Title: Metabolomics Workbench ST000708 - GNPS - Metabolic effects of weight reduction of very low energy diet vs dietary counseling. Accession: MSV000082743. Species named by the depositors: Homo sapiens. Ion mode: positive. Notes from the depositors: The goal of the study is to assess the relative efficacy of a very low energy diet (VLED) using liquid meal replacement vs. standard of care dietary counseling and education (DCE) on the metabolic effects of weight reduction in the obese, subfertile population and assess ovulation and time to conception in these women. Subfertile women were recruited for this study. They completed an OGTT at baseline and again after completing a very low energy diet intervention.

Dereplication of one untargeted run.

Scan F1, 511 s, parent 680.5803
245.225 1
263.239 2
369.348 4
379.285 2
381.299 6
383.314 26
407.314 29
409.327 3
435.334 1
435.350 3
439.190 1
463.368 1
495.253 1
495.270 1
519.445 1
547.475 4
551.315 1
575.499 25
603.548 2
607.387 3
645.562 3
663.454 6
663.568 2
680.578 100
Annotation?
Tentative composition C41H78NO6+.
Peak formulas, by exact mass: 379.285 = C23H39O4+; 381.299 = C23H41O4+; 383.314 = C23H43O4+; 407.314 = C25H43O4+; 547.475 = C38H61NO+•; 575.499 = C37H67O4+; 680.578 = precursor

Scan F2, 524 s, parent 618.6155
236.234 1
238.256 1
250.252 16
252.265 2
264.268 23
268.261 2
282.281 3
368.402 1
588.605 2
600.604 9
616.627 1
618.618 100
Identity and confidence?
The ion is C41H80NO2+. Class: Sphingolipids. (p = 1.00).
Peak formulas, by exact mass: 250.252 = C17H32N+; 264.268 = C18H34N+; 588.605 = C40H78NO+; 600.604 = C41H78NO+; 618.618 = precursor

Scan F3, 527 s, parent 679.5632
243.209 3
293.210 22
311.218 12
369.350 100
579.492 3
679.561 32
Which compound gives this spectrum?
The ion is C45H75O4+. Class: Steroids and steroid derivatives. (p = 0.98).
Peak formulas, by exact mass: 293.210 = C18H29O3+; 369.350 = C27H45+; 679.561 = precursor

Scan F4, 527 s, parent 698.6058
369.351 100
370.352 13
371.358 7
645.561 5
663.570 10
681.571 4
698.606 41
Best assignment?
Ion C45H80NO4+, likely [M+NH4]+ of C45H76O4; structure open. Class: Steroids and steroid derivatives. (p = 0.93).
Peak formulas, by exact mass: 369.351 = C27H45+; 645.561 = C45H73O2+; 663.570 = C45H75O3+; 698.606 = precursor

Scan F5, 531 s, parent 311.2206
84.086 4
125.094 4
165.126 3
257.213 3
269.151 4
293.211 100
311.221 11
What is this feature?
Ion C18H31O4+, likely [M+H]+ of C18H30O4; structure open. (p = 0.96).
Peak formulas, by exact mass: 293.211 = C18H29O3+; 311.221 = precursor

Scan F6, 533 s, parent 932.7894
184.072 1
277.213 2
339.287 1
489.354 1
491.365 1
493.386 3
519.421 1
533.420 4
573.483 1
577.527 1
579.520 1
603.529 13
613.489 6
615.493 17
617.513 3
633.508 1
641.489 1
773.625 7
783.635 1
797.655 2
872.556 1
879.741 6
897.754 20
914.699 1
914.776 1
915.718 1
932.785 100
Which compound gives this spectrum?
The ion is C57H106NO8+. Class: Glycerolipids. (p = 1.00).
Peak formulas, by exact mass: 339.287 = C21H39O3+; 489.354 = C30H49O5+; 491.365 = C37H47+; 493.386 = C30H53O5+; 533.420 = C33H57O5+; 617.513 = C39H69O5+; 773.625 = C48H85O7+; 879.741 = C57H99O6+; 897.754 = C57H101O7+; 914.776 = C57H104NO7+; 932.785 = precursor

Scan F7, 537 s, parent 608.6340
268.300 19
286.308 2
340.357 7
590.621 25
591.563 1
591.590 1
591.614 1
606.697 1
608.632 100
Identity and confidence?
Ion C40H82NO2+, likely [M+H]+ of C40H81NO2; structure open. Class: Fatty Acyls. (p = 1.00).
Possible structures for C40H81NO2 [M+H]+ (probability): N-[(2S,3R)-3-hydroxyoctadecan-2-yl]docosanamide, CCCCCCCCCCCCCCCCCCCCCC(=O)NC(C)C(O)CCCCCCCCCCCCCCC: 0.30; CCCCCCCCCCCCCCCCCCCCCC(=O)NC(CO)CCCCCCCCCCCCCCCC (in silico): 0.05; something else: 0.65
Peak formulas, by exact mass: 268.300 = C18H38N+; 340.357 = C22H46NO+; 590.621 = C40H80NO+; 608.632 = precursor

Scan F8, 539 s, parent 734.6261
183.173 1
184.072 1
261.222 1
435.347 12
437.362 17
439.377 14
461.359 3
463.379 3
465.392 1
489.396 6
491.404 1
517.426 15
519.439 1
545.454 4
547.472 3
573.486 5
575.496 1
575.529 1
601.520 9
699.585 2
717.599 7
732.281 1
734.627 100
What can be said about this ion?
The ion is C45H84NO6+. Class: Glycerolipids. (p = 1.00).
Peak formulas, by exact mass: 261.222 = C18H29O+; 435.347 = C27H47O4+; 437.362 = C27H49O4+; 439.377 = C27H51O4+; 461.359 = C29H49O4+; 463.379 = C29H51O4+; 465.392 = C29H53O4+; 517.426 = C33H57O4+; 519.439 = C33H59O4+; 545.454 = C35H61O4+; 547.472 = C35H63O4+; 573.486 = C37H65O4+; 717.599 = C45H81O6+; 734.627 = precursor

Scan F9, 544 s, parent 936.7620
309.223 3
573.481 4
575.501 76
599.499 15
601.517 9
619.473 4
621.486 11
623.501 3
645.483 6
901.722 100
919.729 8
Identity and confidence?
The ion is C57H103NNaO7+. Another ion of the same compound would help confirm this. (p = 0.93).
Peak formulas, by exact mass: 621.486 = C39H66NaO4+; 919.729 = C57H100NaO7+

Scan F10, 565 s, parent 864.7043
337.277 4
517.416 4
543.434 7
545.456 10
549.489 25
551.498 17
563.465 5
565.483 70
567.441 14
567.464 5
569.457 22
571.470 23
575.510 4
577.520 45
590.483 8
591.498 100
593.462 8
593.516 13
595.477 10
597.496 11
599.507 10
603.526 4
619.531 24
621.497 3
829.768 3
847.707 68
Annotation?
The ion is C55H94NO6+. Class: Glycerolipids. (p = 0.99).
Peak formulas, by exact mass: 545.456 = C35H61O4+; 563.465 = C35H63O5+; 565.483 = C35H65O5+; 567.441 = C37H59O4+; 569.457 = C37H61O4+; 571.470 = C37H63O4+; 577.520 = C37H69O4+; 591.498 = C37H67O5+; 593.516 = C40H67NO2+•; 595.477 = C35H65NO6+•; 847.707 = C55H93NO5+•

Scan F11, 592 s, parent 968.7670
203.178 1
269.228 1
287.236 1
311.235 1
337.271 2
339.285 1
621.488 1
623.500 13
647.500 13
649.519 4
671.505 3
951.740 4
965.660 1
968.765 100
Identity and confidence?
[M+NH4]+ of TG 60:12, C63H98O6 (rule-based lipid annotation). Sum composition; the individual chains are not resolved.
Peak formulas, by exact mass: 287.236 = C20H31O+; 311.235 = C22H31O+; 337.271 = C21H37O3+; 621.488 = C41H65O4+; 623.500 = C41H67O4+; 647.500 = C43H67O4+; 649.519 = C43H69O4+; 671.505 = C45H67O4+; 951.740 = C63H99O6+; 968.765 = precursor

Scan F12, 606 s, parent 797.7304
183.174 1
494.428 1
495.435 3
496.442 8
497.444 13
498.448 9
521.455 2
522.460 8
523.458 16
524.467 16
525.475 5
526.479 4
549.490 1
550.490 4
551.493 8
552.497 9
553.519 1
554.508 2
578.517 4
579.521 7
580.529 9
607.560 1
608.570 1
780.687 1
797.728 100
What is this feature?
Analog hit: TG 44:0 | [M+NH4]+ | delta +29.0265 | +CH3N. Formula C48H93NO6, [M+NH4]+. The scaffold is a hypothesis.
Peak formulas, by exact mass: 183.174 = C12H23O+; 797.728 = precursor

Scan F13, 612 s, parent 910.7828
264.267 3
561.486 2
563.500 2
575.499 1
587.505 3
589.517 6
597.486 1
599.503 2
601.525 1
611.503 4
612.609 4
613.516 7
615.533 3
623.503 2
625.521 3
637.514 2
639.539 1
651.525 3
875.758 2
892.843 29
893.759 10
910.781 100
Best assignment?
[M+NH4]+ of TG 55:6, C58H100O6 (rule-based lipid annotation). Sum composition; the individual chains are not resolved.
Peak formulas, by exact mass: 264.267 = C18H34N+; 561.486 = C36H65O4+; 563.500 = C36H67O4+; 587.505 = C38H67O4+; 589.517 = C38H69O4+; 599.503 = C39H67O4+; 611.503 = C40H67O4+; 612.609 = C42H78NO+; 613.516 = C40H69O4+; 615.533 = C40H71O4+; 623.503 = C41H67O4+; 625.521 = C41H69O4+; 637.514 = C42H69O4+; 893.759 = C58H101O6+; 910.781 = precursor
